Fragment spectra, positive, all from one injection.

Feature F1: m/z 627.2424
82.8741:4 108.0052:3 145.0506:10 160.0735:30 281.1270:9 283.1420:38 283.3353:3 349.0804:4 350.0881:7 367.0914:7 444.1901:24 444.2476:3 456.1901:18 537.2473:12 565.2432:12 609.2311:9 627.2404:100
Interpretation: Ion C32H36N4NaO8+, likely [M+Na]+ of C32H36N4O8; structure open. Another ion of the same compound would help confirm this. (p = 0.90). Observed at 319 s.
Peak assignments: 108.0052 = C3H3NNaO2+; 160.0735 = C8H11NNaO+; 281.1270 = C15H18N2NaO2+; 283.1420 = C15H20N2NaO2+; 349.0804 = C17H14N2NaO5+; 350.0881 = C16H16NO8+; 367.0914 = C17H16N2NaO6+; 444.1901 = C24H27N3NaO4+; 456.1901 = C25H27N3NaO4+; 537.2473 = C30H34N4NaO4+ loss of C2H2O4; 565.2432 = C31H34N4NaO5+ loss of CH2O3; 609.2311 = C32H34N4NaO7+ loss of H2O; 627.2404 = precursor

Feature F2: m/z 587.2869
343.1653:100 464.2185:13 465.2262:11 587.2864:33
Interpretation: Ion C33H39N4O6+, likely [M+H]+ of C33H38N4O6; structure open. (p = 0.99). Observed at 312 s.
Peak assignments: 343.1653 = C19H23N2O4+; 464.2185 = C26H30N3O5+; 465.2262 = C26H31N3O5+•; 587.2864 = precursor
Ranked candidates for C33H38N4O6 [M+H]+: 0.15 C=CC1=C(C)C(Cc2[nH]c(C=C3N=C(CC4NC(=O)C(C)=C4C=C)C(C)=C3CCC(=O)O)c(CCC(=O)O)c2C)NC1=O (in silico); 0.85 other

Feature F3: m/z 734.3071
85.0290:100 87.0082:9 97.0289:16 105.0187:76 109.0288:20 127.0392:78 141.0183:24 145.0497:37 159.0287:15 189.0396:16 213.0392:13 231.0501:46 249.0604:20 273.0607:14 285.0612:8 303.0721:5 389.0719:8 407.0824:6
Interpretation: Ion C29H52NO20+, likely [M+NH4]+ of C29H48O20; structure open. (p = 0.96). Observed at 310 s.
Peak assignments: 85.0290 = C4H5O2+; 87.0082 = C3H3O3+; 97.0289 = C5H5O2+; 105.0187 = C3H5O4+; 109.0288 = C6H5O2+; 127.0392 = C6H7O3+; 141.0183 = C6H5O4+; 145.0497 = C6H9O4+; 159.0287 = C6H7O5+; 189.0396 = C7H9O6+; 213.0392 = C9H9O6+; 231.0501 = C9H11O7+; 249.0604 = C9H13O8+; 273.0607 = C11H13O8+; 285.0612 = C12H13O8+; 303.0721 = C12H15O9+; 389.0719 = C15H17O12+

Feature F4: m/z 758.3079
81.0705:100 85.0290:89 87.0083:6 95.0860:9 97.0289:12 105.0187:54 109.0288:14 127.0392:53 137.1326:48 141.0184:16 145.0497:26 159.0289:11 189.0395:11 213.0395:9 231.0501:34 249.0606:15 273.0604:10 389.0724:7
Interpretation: Ion C31H52NO20+, likely [M+NH4]+ of C31H48O20; structure open. Likely class: Organooxygen compounds. (p = 0.99). Observed at 313 s.
Peak assignments: 81.0705 = C6H9+; 85.0290 = C4H5O2+; 87.0083 = C3H3O3+; 95.0860 = C7H11+; 97.0289 = C5H5O2+; 105.0187 = C3H5O4+; 109.0288 = C6H5O2+; 127.0392 = C6H7O3+; 137.1326 = C10H17+; 141.0184 = C6H5O4+; 145.0497 = C6H9O4+; 159.0289 = C6H7O5+; 189.0395 = C7H9O6+; 213.0395 = C9H9O6+; 231.0501 = C9H11O7+; 249.0606 = C9H13O8+; 273.0604 = C11H13O8+; 389.0724 = C15H17O12+

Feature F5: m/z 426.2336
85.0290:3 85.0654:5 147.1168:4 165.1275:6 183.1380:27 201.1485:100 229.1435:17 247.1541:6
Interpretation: Ion C18H36NO10+, likely [M+NH4]+ of C18H32O10; structure open. (p = 0.98). Observed at 293 s.
Peak assignments: 85.0654 = C5H9O+; 147.1168 = C11H15+; 165.1275 = C11H17O+; 183.1380 = C11H19O2+; 201.1485 = C11H21O3+; 229.1435 = C12H21O4+; 247.1541 = C12H23O5+

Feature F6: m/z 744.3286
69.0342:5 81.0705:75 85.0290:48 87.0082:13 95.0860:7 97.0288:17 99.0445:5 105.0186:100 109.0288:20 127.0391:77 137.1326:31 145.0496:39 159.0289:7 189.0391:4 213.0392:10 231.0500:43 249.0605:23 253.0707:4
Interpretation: Ion C31H54NO19+, likely [M+NH4]+ of C31H50O19; structure open. (p = 0.94). Observed at 317 s.
Peak assignments: 69.0342 = C4H5O+; 81.0705 = C6H9+; 85.0290 = C4H5O2+; 87.0082 = C3H3O3+; 95.0860 = C7H11+; 97.0288 = C5H5O2+; 99.0445 = C5H7O2+; 105.0186 = C3H5O4+; 109.0288 = C6H5O2+; 127.0391 = C6H7O3+; 137.1326 = C10H17+; 145.0496 = C6H9O4+; 159.0289 = C6H7O5+; 189.0391 = C7H9O6+; 213.0392 = C9H9O6+; 231.0500 = C9H11O7+; 249.0605 = C9H13O8+; 253.0707 = C12H13O6+

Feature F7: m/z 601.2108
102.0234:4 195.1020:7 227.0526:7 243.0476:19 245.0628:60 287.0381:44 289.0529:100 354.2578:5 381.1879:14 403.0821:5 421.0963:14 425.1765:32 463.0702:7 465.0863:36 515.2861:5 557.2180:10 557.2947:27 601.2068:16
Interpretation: Ion C25H38NaO15+, likely [M+Na]+ of C25H38O15; structure open. Another ion of the same compound would help confirm this. (p = 0.93). Observed at 322 s.
Peak assignments: 195.1020 = C11H15O3+; 227.0526 = C8H12NaO6+; 243.0476 = C8H12NaO7+; 245.0628 = C8H14NaO7+; 287.0381 = C9H12NaO9+; 289.0529 = C9H14NaO9+; 381.1879 = C18H30NaO7+; 421.0963 = C14H22NaO13+; 463.0702 = C15H20NaO15+; 465.0863 = C15H22NaO15+; 601.2068 = precursor

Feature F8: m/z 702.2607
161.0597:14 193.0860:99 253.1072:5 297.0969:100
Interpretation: Ion C31H44NO17+, likely [M+NH4]+ of C31H40O17; structure open. (p = 0.70). Observed at 293 s.
Peak assignments: 161.0597 = C10H9O2+; 193.0860 = C11H13O3+; 253.1072 = C13H17O5+; 297.0969 = C14H17O7+

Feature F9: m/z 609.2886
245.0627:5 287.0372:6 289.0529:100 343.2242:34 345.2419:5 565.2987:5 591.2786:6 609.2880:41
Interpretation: Ion C29H46NaO12+, likely [M+Na]+ of C29H46O12; structure open. (p = 0.95). Observed at 293 s.
Peak assignments: 245.0627 = C8H14NaO7+; 287.0372 = C9H12NaO9+; 289.0529 = C9H14NaO9+; 343.2242 = C20H32NaO3+; 565.2987 = C28H46NaO10+ loss of CO2; 591.2786 = C29H44NaO11+ loss of H2O; 609.2880 = precursor

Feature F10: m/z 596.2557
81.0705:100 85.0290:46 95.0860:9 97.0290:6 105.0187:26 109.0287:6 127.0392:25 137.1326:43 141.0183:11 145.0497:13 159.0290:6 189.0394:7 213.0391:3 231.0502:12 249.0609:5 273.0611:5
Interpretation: Ion C25H42NO15+, likely [M+NH4]+ of C25H38O15; structure open. (p = 0.99). Observed at 321 s.
Peak assignments: 81.0705 = C6H9+; 85.0290 = C4H5O2+; 95.0860 = C7H11+; 97.0290 = C5H5O2+; 105.0187 = C3H5O4+; 109.0287 = C6H5O2+; 127.0392 = C6H7O3+; 137.1326 = C10H17+; 141.0183 = C6H5O4+; 145.0497 = C6H9O4+; 159.0290 = C6H7O5+; 189.0394 = C7H9O6+; 231.0502 = C9H11O7+; 249.0609 = C9H13O8+; 273.0611 = C11H13O8+

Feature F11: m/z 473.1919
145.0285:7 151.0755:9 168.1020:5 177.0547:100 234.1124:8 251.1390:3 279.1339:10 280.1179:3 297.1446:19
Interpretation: Ion C24H29N2O8+, likely [M+H]+ of C24H28N2O8; structure open. (p = 0.98). Observed at 302 s.
Peak assignments: 145.0285 = C9H5O2+; 151.0755 = C9H11O2+; 168.1020 = C9H14NO2+; 177.0547 = C10H9O3+; 234.1124 = C13H16NO3+; 279.1339 = C14H19N2O4+; 297.1446 = C14H21N2O5+
Ranked candidates for C24H28N2O8 [M+H]+: 0.15 COc1cc(C=CC(=O)NC(CCC(=O)NCCc2ccc(O)c(OC)c2)C(=O)O)ccc1O (in silico); 0.85 other

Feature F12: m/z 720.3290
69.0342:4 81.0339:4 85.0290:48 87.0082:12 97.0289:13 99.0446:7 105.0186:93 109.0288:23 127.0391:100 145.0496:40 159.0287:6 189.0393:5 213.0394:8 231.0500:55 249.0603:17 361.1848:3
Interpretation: Ion C29H54NO19+, likely [M+NH4]+ of C29H50O19; structure open. (p = 0.97). Observed at 316 s.
Peak assignments: 69.0342 = C4H5O+; 81.0339 = C5H5O+; 85.0290 = C4H5O2+; 87.0082 = C3H3O3+; 97.0289 = C5H5O2+; 99.0446 = C5H7O2+; 105.0186 = C3H5O4+; 109.0288 = C6H5O2+; 127.0391 = C6H7O3+; 145.0496 = C6H9O4+; 159.0287 = C6H7O5+; 189.0393 = C7H9O6+; 213.0394 = C9H9O6+; 231.0500 = C9H11O7+; 249.0603 = C9H13O8+

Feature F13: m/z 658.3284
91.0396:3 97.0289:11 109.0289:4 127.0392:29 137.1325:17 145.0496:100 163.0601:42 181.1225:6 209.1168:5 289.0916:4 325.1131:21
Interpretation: Ion C28H52NO16+, likely [M+NH4]+ of C28H48O16; structure open. (p = 0.96). Observed at 305 s.
Peak assignments: 97.0289 = C5H5O2+; 127.0392 = C6H7O3+; 137.1325 = C10H17+; 145.0496 = C6H9O4+; 163.0601 = C6H11O5+; 181.1225 = C11H17O2+; 209.1168 = C12H17O3+; 325.1131 = C12H21O10+

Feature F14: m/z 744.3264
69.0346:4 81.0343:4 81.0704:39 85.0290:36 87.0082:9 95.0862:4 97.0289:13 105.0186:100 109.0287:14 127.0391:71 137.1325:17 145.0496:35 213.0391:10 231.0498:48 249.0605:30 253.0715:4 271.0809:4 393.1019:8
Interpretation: Ion C31H54NO19+, likely [M+NH4]+ of C31H50O19; structure open. (p = 0.94). Observed at 295 s.
Peak assignments: 81.0704 = C6H9+; 85.0290 = C4H5O2+; 87.0082 = C3H3O3+; 97.0289 = C5H5O2+; 105.0186 = C3H5O4+; 109.0287 = C6H5O2+; 127.0391 = C6H7O3+; 137.1325 = C10H17+; 145.0496 = C6H9O4+; 213.0391 = C9H9O6+; 231.0498 = C9H11O7+; 249.0605 = C9H13O8+

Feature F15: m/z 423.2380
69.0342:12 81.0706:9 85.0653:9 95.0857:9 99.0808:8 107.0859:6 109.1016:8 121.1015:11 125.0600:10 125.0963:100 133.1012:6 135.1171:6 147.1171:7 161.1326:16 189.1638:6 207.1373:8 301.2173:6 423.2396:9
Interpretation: Ion formula probably C23H35O7+. (p = 0.65). Observed at 320 s.
Peak assignments: 69.0342 = C4H5O+; 81.0706 = C6H9+; 85.0653 = C5H9O+; 95.0857 = C7H11+; 99.0808 = C6H11O+; 107.0859 = C8H11+; 109.1016 = C8H13+; 121.1015 = C9H13+; 125.0600 = C7H9O2+; 125.0963 = C8H13O+; 133.1012 = C10H13+; 135.1171 = C10H15+; 147.1171 = C11H15+; 161.1326 = C12H17+; 189.1638 = C14H21+; 207.1373 = C13H19O2+; 301.2173 = C20H29O2+; 423.2396 = precursor

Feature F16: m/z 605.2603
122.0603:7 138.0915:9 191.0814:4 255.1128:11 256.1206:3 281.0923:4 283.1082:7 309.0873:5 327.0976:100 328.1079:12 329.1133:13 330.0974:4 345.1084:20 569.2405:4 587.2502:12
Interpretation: Ion C32H37N4O8+, likely [M+H]+ of C32H36N4O8; structure open. (p = 0.97). Observed at 318 s.
Peak assignments: 122.0603 = C7H8NO+; 138.0915 = C8H12NO+; 191.0814 = C10H11N2O2+; 255.1128 = C15H15N2O2+; 281.0923 = C16H13N2O3+; 283.1082 = C16H15N2O3+; 309.0873 = C17H13N2O4+; 327.0976 = C17H15N2O5+; 328.1079 = C20H14N3O2+; 329.1133 = C17H17N2O5+; 345.1084 = C17H17N2O6+; 569.2405 = C32H33N4O6+ loss of 2 H2O; 587.2502 = C32H35N4O7+ loss of H2O

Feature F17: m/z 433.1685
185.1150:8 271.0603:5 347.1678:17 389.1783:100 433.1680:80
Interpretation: Ion C17H30NaO11+, likely [M+Na]+ of C17H30O11; structure open. (p = 0.96). Observed at 289 s.
Peak assignments: 185.1150 = C8H18NaO3+; 347.1678 = C14H28NaO8+ loss of C3H2O3; 389.1783 = C16H30NaO9+ loss of CO2; 433.1680 = precursor

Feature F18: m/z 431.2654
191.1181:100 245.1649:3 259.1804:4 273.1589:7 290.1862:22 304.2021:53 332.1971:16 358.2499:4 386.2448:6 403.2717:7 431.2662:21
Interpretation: Ion C23H35N4O4+, likely [M+H]+ of C23H34N4O4; structure open. Likely class: Polypeptides. (p = 0.94). Observed at 304 s.
Peak assignments: 191.1181 = C11H15N2O+; 290.1862 = C16H24N3O2+; 304.2021 = C17H26N3O2+; 332.1971 = C18H26N3O3+ loss of C5H9NO; 358.2499 = C21H32N3O2+ loss of C2H3NO2; 386.2448 = C22H32N3O3+ loss of CH3NO; 403.2717 = C22H35N4O3+ loss of CO; 431.2662 = precursor
Ranked candidates for C23H34N4O4 [M+H]+: 0.18 CCC(C)C1NC(=O)C(N)Cc2cc(ccc2OC)C=CNC(=O)C(C(C)C)NC1=O (in silico); 0.82 other

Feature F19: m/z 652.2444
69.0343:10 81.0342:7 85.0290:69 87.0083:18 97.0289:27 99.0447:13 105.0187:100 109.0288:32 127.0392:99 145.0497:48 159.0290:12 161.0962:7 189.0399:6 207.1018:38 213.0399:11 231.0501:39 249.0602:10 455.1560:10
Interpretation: Ion C27H42NO17+, likely [M+NH4]+ of C27H38O17; structure open. (p = 0.98). Observed at 291 s.
Peak assignments: 69.0343 = C4H5O+; 81.0342 = C5H5O+; 85.0290 = C4H5O2+; 87.0083 = C3H3O3+; 97.0289 = C5H5O2+; 99.0447 = C5H7O2+; 105.0187 = C3H5O4+; 109.0288 = C6H5O2+; 127.0392 = C6H7O3+; 145.0497 = C6H9O4+; 159.0290 = C6H7O5+; 161.0962 = C11H13O+; 189.0399 = C7H9O6+; 207.1018 = C12H15O3+; 213.0399 = C9H9O6+; 231.0501 = C9H11O7+; 249.0602 = C9H13O8+; 455.1560 = C21H27O11+

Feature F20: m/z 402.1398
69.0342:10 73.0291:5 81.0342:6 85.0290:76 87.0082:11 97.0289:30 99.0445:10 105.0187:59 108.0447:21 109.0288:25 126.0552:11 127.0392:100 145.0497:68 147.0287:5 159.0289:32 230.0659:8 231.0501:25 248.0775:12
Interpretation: Ion formula C17H24NO10+; adduct and structure open. Likely class: Organooxygen compounds. (p = 1.00). Observed at 291 s.
Peak assignments: 69.0342 = C4H5O+; 73.0291 = C3H5O2+; 81.0342 = C5H5O+; 85.0290 = C4H5O2+; 87.0082 = C3H3O3+; 97.0289 = C5H5O2+; 99.0445 = C5H7O2+; 105.0187 = C3H5O4+; 109.0288 = C6H5O2+; 127.0392 = C6H7O3+; 145.0497 = C6H9O4+; 147.0287 = C5H7O5+; 159.0289 = C6H7O5+; 230.0659 = C9H12NO6+; 231.0501 = C9H11O7+; 248.0775 = C9H14NO7+

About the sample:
Species named by the depositors: Viridiplantae
Instrument: Orbitrap Fusion
Run details: setting: botanical garden, adult live plants
Project: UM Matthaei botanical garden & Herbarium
